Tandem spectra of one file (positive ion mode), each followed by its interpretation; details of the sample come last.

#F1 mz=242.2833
242.2835 100 precursor
197.1038 4
167.9503 4
130.1585 11 C8H20N+ (loss of C8H16)
125.0703 4
76.0840 4
71.0852 23 C5H11+ (loss of C11H25N)
57.0696 29 C4H9+ (loss of C12H27N)
57.0223 4
Interpretation: Composition C16H36N+; not identified further. Class: Organonitrogen compounds. Confidence 1.00. It comes off at 2.2 min. Energy setting: 35.

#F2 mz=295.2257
125.1289 84
95.0850 94 C7H11+
81.0694 100 C6H9+
Interpretation: Composition C18H31O3+; not identified further. Confidence 0.95. It comes off at 2.2 min. Energy setting: 35.

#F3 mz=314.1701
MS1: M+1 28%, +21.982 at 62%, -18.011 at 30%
225.8301 5
197.1278 68 C10H17N2O2+ (loss of C4H7NO3)
187.1076 6 C8H15N2O3+ (loss of C6H9NO2)
126.0545 47 C6H8NO2+ (loss of C8H16N2O3)
98.0596 100 C5H8NO+
97.0775 5
86.0960 26 C5H12N+
70.0648 22 C4H8N+
58.0649 8 C3H8N+
Interpretation: Ion C14H24N3O5+, likely [M+H]+ of C14H23N3O5; structure open. Class: Carboxylic acids and derivatives. Confidence 0.93. It comes off at 2.3 min. Energy setting: 35.

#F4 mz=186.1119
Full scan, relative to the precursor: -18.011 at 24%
186.1117 100 precursor
168.1013 4 C9H14NO2+ (loss of H2O)
136.0088 4
100.0752 8 C5H10NO+ (loss of C4H6O2)
82.0648 29 C5H8N+ (loss of C4H8O3)
69.0331 5 C4H5O+ (loss of C5H11NO2)
57.0695 8 C4H9+ (loss of C5H7NO3)
55.0538 4 C4H7+ (loss of C5H9NO3)
51.9692 3
Interpretation: Composition C9H16NO3+; not identified further. Confidence 0.99. It comes off at 2.3 min. Energy setting: 35.

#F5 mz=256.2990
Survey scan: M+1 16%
256.2988 100 precursor
183.0614 1
139.0859 1
133.0853 1
114.0542 1
111.0912 1
89.0593 1
71.0850 1 C5H11+ (loss of C12H27N)
70.0648 2
65.8917 1
60.0804 15 C3H10N+ (loss of C14H28)
58.0650 1 C3H8N+ (loss of C14H30)
57.0695 4 C4H9+ (loss of C13H29N)
Interpretation: [M]+ of C17H38N: Trimethyltetradecylammonium, CCCCCCCCCCCCCC[N+](C)(C)C, or an isomer much like it. Class: Organonitrogen compounds. Confidence 0.91. It comes off at 2.3 min. Energy setting: 35.
Ranked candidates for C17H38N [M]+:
  Trimethyltetradecylammonium, CCCCCCCCCCCCCC[N+](C)(C)C 0.91
  other 0.09

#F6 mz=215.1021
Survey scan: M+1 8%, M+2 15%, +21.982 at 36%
187.1067 5 C8H15N2O3+ (loss of CO)
181.7787 2
154.1644 3
139.0146 3
130.0857 17 C6H12NO2+ (loss of C3H3NO2)
126.0544 10 C6H8NO2+ (loss of C3H7NO2)
98.9838 4
98.0595 100 C5H8NO+ (loss of C4H7NO3)
70.0648 90 C4H8N+ (loss of C5H7NO4)
Interpretation: Ion C9H15N2O4+, likely [M+H]+ of C9H14N2O4; structure open. Class: Carboxylic acids and derivatives. Confidence 0.99. It comes off at 2.3 min. Energy setting: 35.
Ranked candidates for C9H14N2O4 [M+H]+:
  CC(NC(=O)C1CCCN1C=O)C(=O)O (in silico) 0.19
  other 0.81

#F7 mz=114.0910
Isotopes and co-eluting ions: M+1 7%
114.0908 100 precursor
97.0644 2 C6H9O+ (loss of NH3)
96.0803 9 C6H10N+ (loss of H2O)
95.0487 2
86.0960 1 C5H12N+ (loss of CO)
86.0596 1 C4H8NO+ (loss of C2H4)
79.0538 13 C6H7+ (loss of H2O + NH3)
73.0170 1
72.0805 1 C4H10N+ (loss of C2H2O)
70.9172 1
70.0649 2 C4H8N+ (loss of C2H4O)
69.0695 11 C5H9+ (loss of CH3NO)
68.0491 3 C4H6N+ (loss of C2H6O)
67.0539 2 C5H7+ (loss of CH5NO)
55.0539 7 C4H7+ (loss of C2H5NO)
55.0176 3 C3H3O+ (loss of C3H9N)
Interpretation: Composition C6H12NO+; not identified further. Confidence 1.00. It comes off at 2.3 min. Energy setting: 35.

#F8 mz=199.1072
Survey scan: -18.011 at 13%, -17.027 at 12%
139.0859 22 C7H11N2O+ (loss of C2H4O2)
128.0697 7 C6H10NO2+ (loss of C3H5NO)
119.9887 6
112.0751 13 C6H10NO+ (loss of C3H5NO2)
111.0910 11 C6H11N2+ (loss of C3H4O3)
100.0751 28 C5H10NO+ (loss of C4H5NO2)
83.0852 11 C6H11+ (loss of C3H4N2O3)
82.0647 7 C5H8N+ (loss of C4H7NO3)
79.0998 6
74.0960 100 C4H12N+ (loss of C5H3NO3)
72.0804 16 C4H10N+ (loss of C5H5NO3)
72.0440 11 C3H6NO+ (loss of C6H9NO2)
70.0647 27 C4H8N+ (loss of C5H7NO3)
69.0034 7
68.0491 50 C4H6N+ (loss of C5H9NO3)
55.0539 22 C4H7+ (loss of C5H8N2O3)
Interpretation: Composition C9H15N2O3+; not identified further. Confidence 0.99. It comes off at 2.3 min. Energy setting: 35.

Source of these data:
Organism or sample type: Homo sapiens
Mass spectrometer: Obitrap ID-X Tribrid
Sample: decomposition stage: Skeletonised; method: HILIC, positive ESI, metabolomics; clinical group: deceased body donor; time: 834 days post-mortem; material: tibial bone
Dataset: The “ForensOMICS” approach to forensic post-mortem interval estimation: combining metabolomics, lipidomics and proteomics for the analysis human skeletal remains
